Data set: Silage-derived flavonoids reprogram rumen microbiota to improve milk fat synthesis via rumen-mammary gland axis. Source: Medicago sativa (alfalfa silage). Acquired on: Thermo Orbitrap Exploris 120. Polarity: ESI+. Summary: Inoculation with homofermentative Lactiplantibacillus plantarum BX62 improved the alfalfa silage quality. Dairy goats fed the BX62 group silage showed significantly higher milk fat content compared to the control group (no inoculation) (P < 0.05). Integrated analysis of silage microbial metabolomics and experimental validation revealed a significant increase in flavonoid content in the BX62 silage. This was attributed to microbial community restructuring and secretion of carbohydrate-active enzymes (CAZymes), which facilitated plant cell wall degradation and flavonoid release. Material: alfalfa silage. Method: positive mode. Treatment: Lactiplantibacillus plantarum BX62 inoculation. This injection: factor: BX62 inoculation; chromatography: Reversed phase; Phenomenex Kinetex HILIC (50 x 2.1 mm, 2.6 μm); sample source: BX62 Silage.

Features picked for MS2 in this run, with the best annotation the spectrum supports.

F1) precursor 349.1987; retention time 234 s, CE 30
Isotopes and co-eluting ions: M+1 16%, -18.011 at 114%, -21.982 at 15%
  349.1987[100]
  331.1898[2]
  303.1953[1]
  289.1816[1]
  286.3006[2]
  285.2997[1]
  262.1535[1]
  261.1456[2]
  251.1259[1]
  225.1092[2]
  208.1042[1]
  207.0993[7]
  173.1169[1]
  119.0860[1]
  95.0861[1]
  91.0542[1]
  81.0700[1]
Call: Ion C18H30NaO5+, likely [M+Na]+ of C18H30O5; structure open.
Peak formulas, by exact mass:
81.0700 C6H9+
91.0542 C7H7+
95.0861 C7H11+
119.0860 C9H11+
173.1169 C9H17O3+
207.0993 C10H16NaO3+
225.1092 C10H18NaO4+
251.1259 C12H20NaO4+ (C6H10O lost)
261.1456 C14H22NaO3+ (C4H8O2 lost)
349.1987 C18H30NaO5+ precursor

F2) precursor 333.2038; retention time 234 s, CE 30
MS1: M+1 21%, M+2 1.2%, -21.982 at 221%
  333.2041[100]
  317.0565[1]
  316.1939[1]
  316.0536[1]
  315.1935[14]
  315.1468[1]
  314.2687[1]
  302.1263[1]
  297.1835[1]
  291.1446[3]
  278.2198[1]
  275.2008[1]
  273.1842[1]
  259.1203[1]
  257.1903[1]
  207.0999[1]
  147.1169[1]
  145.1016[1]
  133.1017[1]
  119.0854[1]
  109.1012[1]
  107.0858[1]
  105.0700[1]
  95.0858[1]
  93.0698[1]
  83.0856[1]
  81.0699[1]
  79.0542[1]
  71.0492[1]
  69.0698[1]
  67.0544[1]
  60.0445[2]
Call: Ion C18H30NaO4+, likely [M+Na]+ of C18H30O4; structure open.
Peak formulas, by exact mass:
67.0544 C5H7+
79.0542 C6H7+
81.0699 C6H9+
83.0856 C6H11+
93.0698 C7H9+
95.0858 C7H11+
105.0700 C8H9+
107.0858 C8H11+
109.1012 C8H13+
119.0854 C9H11+
133.1017 C10H13+
145.1016 C11H13+
147.1169 C11H15+
207.0999 C10H16NaO3+
257.1903 C18H25O+ (H5NaO3 lost)
273.1842 C18H25O2+ (H5NaO2 lost)
275.2008 C18H27O2+ (H3NaO2 lost)
315.1935 C18H28NaO3+ (H2O lost)
333.2041 C18H30NaO4+ precursor

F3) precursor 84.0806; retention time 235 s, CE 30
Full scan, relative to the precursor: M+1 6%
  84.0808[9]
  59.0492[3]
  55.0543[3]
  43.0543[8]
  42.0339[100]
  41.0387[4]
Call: The ion is C5H10N+. Likely class: Organonitrogen compounds.
Peak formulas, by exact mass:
42.0339 C2H4N+ (C3H6 lost)
43.0543 C3H7+ (C2H3N lost)
84.0808 C5H10N+ precursor

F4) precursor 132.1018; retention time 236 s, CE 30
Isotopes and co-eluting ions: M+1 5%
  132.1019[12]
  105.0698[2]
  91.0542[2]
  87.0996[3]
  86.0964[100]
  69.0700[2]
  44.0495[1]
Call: Ion C6H14NO2+, likely [M+H]+ of C6H13NO2; structure open. Likely class: Carboxylic acids and derivatives.
Peak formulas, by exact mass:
86.0964 C5H12N+ (CH2O2 lost)
132.1019 C6H14NO2+ precursor
Chance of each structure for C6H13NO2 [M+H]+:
2-(propylamino)propanoic acid, CCCNC(C)C(=O)O, p=7%
Leucine, CC(C)CC(N)C(=O)O, p=7%
other, p=86%

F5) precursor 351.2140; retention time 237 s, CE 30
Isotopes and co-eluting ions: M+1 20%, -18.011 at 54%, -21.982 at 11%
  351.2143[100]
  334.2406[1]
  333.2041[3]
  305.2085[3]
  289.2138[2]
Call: The ion is C18H32NaO5+.
Peak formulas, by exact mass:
289.2138 C17H30NaO2+ (CH2O3 lost)
305.2085 C17H30NaO3+ (CH2O2 lost)
333.2041 C18H30NaO4+ (H2O lost)
351.2143 C18H32NaO5+ precursor

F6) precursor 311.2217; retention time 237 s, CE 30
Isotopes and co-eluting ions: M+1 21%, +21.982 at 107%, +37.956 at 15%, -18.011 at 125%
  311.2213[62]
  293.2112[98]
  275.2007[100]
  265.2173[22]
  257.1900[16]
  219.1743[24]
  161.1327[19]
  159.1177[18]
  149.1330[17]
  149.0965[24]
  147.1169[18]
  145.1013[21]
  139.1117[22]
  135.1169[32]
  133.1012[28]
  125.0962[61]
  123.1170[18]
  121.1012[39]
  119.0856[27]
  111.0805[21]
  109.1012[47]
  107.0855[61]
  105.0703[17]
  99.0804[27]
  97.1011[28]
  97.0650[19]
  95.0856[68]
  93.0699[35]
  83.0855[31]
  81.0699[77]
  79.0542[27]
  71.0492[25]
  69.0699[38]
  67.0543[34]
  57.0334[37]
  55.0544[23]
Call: The ion is C18H31O4+.
Peak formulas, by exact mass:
55.0544 C4H7+
57.0334 C3H5O+
67.0543 C5H7+
69.0699 C5H9+
71.0492 C4H7O+
79.0542 C6H7+
81.0699 C6H9+
83.0855 C6H11+
93.0699 C7H9+
95.0856 C7H11+
97.0650 C6H9O+
97.1011 C7H13+
99.0804 C6H11O+
105.0703 C8H9+
107.0855 C8H11+
109.1012 C8H13+
111.0805 C7H11O+
119.0856 C9H11+
121.1012 C9H13+
123.1170 C9H15+
125.0962 C8H13O+
133.1012 C10H13+
135.1169 C10H15+
139.1117 C9H15O+
145.1013 C11H13+
147.1169 C11H15+
149.0965 C10H13O+
149.1330 C11H17+
159.1177 C12H15+
161.1327 C12H17+
219.1743 C15H23O+ (C3H8O3 lost)
257.1900 C18H25O+ (3 H2O lost)
265.2173 C17H29O2+ (CH2O2 lost)
275.2007 C18H27O2+ (2 H2O lost)
293.2112 C18H29O3+ (H2O lost)
311.2213 C18H31O4+ precursor

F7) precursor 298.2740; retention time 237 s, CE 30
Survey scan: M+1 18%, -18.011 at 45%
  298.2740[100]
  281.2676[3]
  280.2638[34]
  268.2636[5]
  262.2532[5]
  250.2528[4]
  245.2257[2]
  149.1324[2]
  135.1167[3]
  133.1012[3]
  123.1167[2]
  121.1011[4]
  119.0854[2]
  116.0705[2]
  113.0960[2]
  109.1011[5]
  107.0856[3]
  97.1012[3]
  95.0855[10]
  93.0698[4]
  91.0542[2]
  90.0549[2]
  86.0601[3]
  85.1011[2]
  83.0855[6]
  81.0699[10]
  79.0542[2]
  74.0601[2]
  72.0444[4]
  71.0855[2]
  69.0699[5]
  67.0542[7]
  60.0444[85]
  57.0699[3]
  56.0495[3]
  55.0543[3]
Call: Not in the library, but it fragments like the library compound (CCCCCCCCCCCCCCCC(=O)NCC(C)O) offset by -16.0313 = -CH4. Formula C18H35NO2, [M+H]+. The link is tentative.
Peak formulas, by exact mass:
60.0444 C2H6NO+
67.0542 C5H7+
69.0699 C5H9+
79.0542 C6H7+
81.0699 C6H9+
83.0855 C6H11+
85.1011 C6H13+
93.0698 C7H9+
95.0855 C7H11+
97.1012 C7H13+
107.0856 C8H11+
109.1011 C8H13+
123.1167 C9H15+
280.2638 C18H34NO+ (H2O lost)
298.2740 C18H36NO2+ precursor

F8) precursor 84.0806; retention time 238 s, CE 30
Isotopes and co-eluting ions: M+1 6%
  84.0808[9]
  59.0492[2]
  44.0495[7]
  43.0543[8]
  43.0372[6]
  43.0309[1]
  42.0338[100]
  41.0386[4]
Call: The ion is C5H10N+. Likely class: Organonitrogen compounds.
Peak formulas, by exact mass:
41.0386 C3H5+ (C2H5N lost)
42.0338 C2H4N+ (C3H6 lost)
43.0543 C3H7+ (C2H3N lost)
44.0495 C2H6N+ (C3H4 lost)
84.0808 C5H10N+ precursor

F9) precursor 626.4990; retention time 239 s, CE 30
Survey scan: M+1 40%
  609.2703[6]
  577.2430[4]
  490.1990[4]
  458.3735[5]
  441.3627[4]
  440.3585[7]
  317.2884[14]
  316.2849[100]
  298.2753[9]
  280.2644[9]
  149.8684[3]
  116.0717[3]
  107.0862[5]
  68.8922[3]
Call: Unassigned.

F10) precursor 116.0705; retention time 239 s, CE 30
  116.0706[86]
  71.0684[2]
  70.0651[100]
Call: Best structure, with high confidence: Proline, O=C(O)C1CCCN1 (C5H9NO2, [M+H]+). Likely class: Carboxylic acids and derivatives.
Peak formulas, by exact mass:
70.0651 C4H8N+ pyrrolinium (proline/pyrrolidine immonium)
116.0706 C5H10NO2+ precursor
Chance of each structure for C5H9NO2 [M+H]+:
Proline, O=C(O)C1CCCN1, p=92%
other, p=8%

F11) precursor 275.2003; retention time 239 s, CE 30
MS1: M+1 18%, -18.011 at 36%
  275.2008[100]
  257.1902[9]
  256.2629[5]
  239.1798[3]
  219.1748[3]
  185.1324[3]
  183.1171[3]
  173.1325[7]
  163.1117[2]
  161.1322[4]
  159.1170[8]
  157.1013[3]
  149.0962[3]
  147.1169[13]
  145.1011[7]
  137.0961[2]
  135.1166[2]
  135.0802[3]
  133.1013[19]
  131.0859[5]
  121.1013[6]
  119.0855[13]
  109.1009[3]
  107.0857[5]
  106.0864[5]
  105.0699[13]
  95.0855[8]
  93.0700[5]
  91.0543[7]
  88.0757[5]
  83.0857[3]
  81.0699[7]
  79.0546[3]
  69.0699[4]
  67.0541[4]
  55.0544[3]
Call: The ion is C18H27O2+. Likely class: Fatty Acyls.
Peak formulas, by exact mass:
55.0544 C4H7+
67.0541 C5H7+
69.0699 C5H9+
79.0546 C6H7+
81.0699 C6H9+
83.0857 C6H11+
91.0543 C7H7+
93.0700 C7H9+
95.0855 C7H11+
105.0699 C8H9+
107.0857 C8H11+
109.1009 C8H13+
119.0855 C9H11+
121.1013 C9H13+
131.0859 C10H11+
133.1013 C10H13+
135.0802 C9H11O+
135.1166 C10H15+
137.0961 C9H13O+
145.1011 C11H13+
147.1169 C11H15+
149.0962 C10H13O+
157.1013 C12H13+
159.1170 C12H15+
161.1322 C12H17+
163.1117 C11H15O+
173.1325 C13H17+
185.1324 C14H17+ (C4H10O2 lost)
219.1748 C15H23O+ (C3H4O lost)
239.1798 C18H23+ (2 H2O lost)
257.1902 C18H25O+ (H2O lost)
275.2008 C18H27O2+ precursor

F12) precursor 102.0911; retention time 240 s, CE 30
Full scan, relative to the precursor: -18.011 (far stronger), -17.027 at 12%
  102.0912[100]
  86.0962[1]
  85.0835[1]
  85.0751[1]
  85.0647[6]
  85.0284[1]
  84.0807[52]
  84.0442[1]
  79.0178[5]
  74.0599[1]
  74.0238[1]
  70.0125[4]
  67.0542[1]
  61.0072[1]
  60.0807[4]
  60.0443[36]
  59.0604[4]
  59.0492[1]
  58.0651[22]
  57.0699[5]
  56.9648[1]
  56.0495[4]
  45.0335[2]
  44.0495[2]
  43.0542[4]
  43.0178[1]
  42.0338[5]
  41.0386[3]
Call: The ion is C5H12NO+.
Peak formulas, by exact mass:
41.0386 C3H5+ (C2H7NO lost)
42.0338 C2H4N+ (C3H8O lost)
43.0542 C3H7+ (C2H5NO lost)
44.0495 C2H6N+ (C3H6O lost)
56.0495 C3H6N+ (C2H6O lost)
57.0699 C4H9+ (CH3NO lost)
58.0651 C3H8N+ (C2H4O lost)
60.0443 C2H6NO+ (C3H6 lost)
60.0807 C3H10N+ (C2H2O lost)
84.0807 C5H10N+ (H2O lost)
85.0647 C5H9O+ (NH3 lost)
102.0912 C5H12NO+ precursor

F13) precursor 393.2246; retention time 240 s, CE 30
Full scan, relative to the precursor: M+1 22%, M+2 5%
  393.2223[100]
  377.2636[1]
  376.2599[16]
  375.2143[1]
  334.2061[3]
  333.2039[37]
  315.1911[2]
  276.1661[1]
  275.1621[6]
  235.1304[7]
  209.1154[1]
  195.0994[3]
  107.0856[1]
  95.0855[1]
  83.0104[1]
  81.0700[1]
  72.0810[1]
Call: Unknown.

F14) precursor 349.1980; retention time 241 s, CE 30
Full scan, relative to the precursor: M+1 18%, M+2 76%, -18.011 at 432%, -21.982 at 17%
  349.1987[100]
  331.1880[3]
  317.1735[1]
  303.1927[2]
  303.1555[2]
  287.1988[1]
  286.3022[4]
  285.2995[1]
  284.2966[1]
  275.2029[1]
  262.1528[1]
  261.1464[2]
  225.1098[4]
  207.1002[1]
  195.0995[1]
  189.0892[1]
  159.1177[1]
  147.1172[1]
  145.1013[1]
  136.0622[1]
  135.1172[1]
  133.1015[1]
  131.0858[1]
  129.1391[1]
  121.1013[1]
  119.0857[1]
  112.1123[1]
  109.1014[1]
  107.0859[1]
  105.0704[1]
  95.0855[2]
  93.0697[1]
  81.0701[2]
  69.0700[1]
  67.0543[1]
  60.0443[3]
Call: Ion C18H30NaO5+, likely [M+Na]+ of C18H30O5; structure open.
Peak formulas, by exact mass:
67.0543 C5H7+
69.0700 C5H9+
81.0701 C6H9+
93.0697 C7H9+
95.0855 C7H11+
105.0704 C8H9+
107.0859 C8H11+
109.1014 C8H13+
119.0857 C9H11+
121.1013 C9H13+
131.0858 C10H11+
133.1015 C10H13+
135.1172 C10H15+
145.1013 C11H13+
147.1172 C11H15+
159.1177 C12H15+
189.0892 C10H14NaO2+
195.0995 C9H16NaO3+
225.1098 C10H18NaO4+
261.1464 C14H22NaO3+ (C4H8O2 lost)
287.1988 C17H28NaO2+ (CH2O3 lost)
303.1555 C16H24NaO4+ (C2H6O lost)
303.1927 C17H28NaO3+ (CH2O2 lost)
317.1735 C17H26NaO4+ (CH4O lost)
331.1880 C18H28NaO4+ (H2O lost)
349.1987 C18H30NaO5+ precursor

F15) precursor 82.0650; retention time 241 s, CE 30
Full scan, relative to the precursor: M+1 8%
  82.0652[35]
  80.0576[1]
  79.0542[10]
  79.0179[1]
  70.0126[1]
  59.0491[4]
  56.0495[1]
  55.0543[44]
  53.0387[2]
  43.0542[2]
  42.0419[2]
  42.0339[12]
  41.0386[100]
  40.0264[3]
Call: The ion is C5H8N+.
Peak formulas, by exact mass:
41.0386 C3H5+ (C2H3N lost)
42.0339 C2H4N+ (C3H4 lost)
55.0543 C4H7+ (HCN lost)
82.0652 C5H8N+ precursor

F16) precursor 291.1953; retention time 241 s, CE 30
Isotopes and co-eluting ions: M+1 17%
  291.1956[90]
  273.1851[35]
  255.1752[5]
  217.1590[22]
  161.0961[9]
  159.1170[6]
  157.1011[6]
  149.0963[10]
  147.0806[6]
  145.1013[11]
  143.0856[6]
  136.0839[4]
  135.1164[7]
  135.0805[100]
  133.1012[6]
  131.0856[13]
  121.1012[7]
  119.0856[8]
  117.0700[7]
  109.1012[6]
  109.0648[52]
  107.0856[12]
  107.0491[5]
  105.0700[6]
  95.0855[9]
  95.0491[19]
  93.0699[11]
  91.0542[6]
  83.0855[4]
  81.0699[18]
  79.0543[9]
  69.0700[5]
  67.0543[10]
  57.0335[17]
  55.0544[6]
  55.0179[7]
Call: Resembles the [M+H-2H2O]+ spectrum of FA 18:2;O3 (m/z 293.2111); the precursor differs by -H2. Ion formula C18H27O3+. The scaffold is a hypothesis.
Peak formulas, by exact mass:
55.0179 C3H3O+
55.0544 C4H7+
67.0543 C5H7+
69.0700 C5H9+
79.0543 C6H7+
81.0699 C6H9+
83.0855 C6H11+
91.0542 C7H7+
93.0699 C7H9+
95.0491 C6H7O+
95.0855 C7H11+
105.0700 C8H9+
107.0491 C7H7O+
107.0856 C8H11+
109.0648 C7H9O+
109.1012 C8H13+
117.0700 C9H9+
119.0856 C9H11+
121.1012 C9H13+
131.0856 C10H11+
133.1012 C10H13+
135.0805 C9H11O+
135.1164 C10H15+
143.0856 C11H11+
145.1013 C11H13+
147.0806 C10H11O+
149.0963 C10H13O+
157.1011 C12H13+
159.1170 C12H15+
161.0961 C11H13O+
255.1752 C18H23O+ (2 H2O lost)
273.1851 C18H25O2+ (H2O lost)
291.1956 C18H27O3+ precursor

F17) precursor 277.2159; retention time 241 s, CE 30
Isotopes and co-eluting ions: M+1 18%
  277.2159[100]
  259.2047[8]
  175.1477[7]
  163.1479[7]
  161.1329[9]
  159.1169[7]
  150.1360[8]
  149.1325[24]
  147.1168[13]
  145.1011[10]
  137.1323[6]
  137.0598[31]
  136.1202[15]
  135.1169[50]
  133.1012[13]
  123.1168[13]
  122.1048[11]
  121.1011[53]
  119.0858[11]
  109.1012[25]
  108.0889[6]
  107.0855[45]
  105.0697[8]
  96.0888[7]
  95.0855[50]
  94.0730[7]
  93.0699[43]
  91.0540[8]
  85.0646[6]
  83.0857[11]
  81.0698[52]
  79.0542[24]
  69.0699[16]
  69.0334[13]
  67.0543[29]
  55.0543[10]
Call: The ion is C18H29O2+. Likely class: Fatty Acyls.
Peak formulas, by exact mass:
55.0543 C4H7+
67.0543 C5H7+
69.0334 C4H5O+
69.0699 C5H9+
79.0542 C6H7+
81.0698 C6H9+
83.0857 C6H11+
85.0646 C5H9O+
91.0540 C7H7+
93.0699 C7H9+
95.0855 C7H11+
105.0697 C8H9+
107.0855 C8H11+
109.1012 C8H13+
119.0858 C9H11+
121.1011 C9H13+
123.1168 C9H15+
133.1012 C10H13+
135.1169 C10H15+
137.0598 C8H9O2+
137.1323 C10H17+
145.1011 C11H13+
147.1168 C11H15+
149.1325 C11H17+
159.1169 C12H15+
161.1329 C12H17+
163.1479 C12H19+
175.1477 C13H19+
259.2047 C18H27O+ (H2O lost)
277.2159 C18H29O2+ precursor

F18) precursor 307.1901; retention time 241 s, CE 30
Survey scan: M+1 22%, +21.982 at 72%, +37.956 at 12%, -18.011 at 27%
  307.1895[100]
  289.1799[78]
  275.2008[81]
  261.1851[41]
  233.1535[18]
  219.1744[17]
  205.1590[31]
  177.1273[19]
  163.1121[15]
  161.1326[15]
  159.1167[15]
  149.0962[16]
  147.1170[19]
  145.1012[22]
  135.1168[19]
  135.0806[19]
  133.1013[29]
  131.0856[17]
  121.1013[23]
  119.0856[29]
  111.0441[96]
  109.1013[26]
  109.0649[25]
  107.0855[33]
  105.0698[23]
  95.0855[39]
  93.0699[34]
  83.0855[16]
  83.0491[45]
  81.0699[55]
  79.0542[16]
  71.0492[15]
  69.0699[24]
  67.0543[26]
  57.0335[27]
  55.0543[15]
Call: The ion is C18H27O4+.
Peak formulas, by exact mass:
55.0543 C4H7+
57.0335 C3H5O+
67.0543 C5H7+
69.0699 C5H9+
71.0492 C4H7O+
79.0542 C6H7+
81.0699 C6H9+
83.0491 C5H7O+
83.0855 C6H11+
93.0699 C7H9+
95.0855 C7H11+
105.0698 C8H9+
107.0855 C8H11+
109.0649 C7H9O+
109.1013 C8H13+
111.0441 C6H7O2+
119.0856 C9H11+
121.1013 C9H13+
131.0856 C10H11+
133.1013 C10H13+
135.0806 C9H11O+
135.1168 C10H15+
145.1012 C11H13+
147.1170 C11H15+
149.0962 C10H13O+
159.1167 C12H15+
161.1326 C12H17+
163.1121 C11H15O+
177.1273 C12H17O+
205.1590 C14H21O+
219.1744 C15H23O+ (C3H4O3 lost)
233.1535 C15H21O2+ (C3H6O2 lost)
261.1851 C17H25O2+ (CH2O2 lost)
289.1799 C18H25O3+ (H2O lost)
307.1895 C18H27O4+ precursor
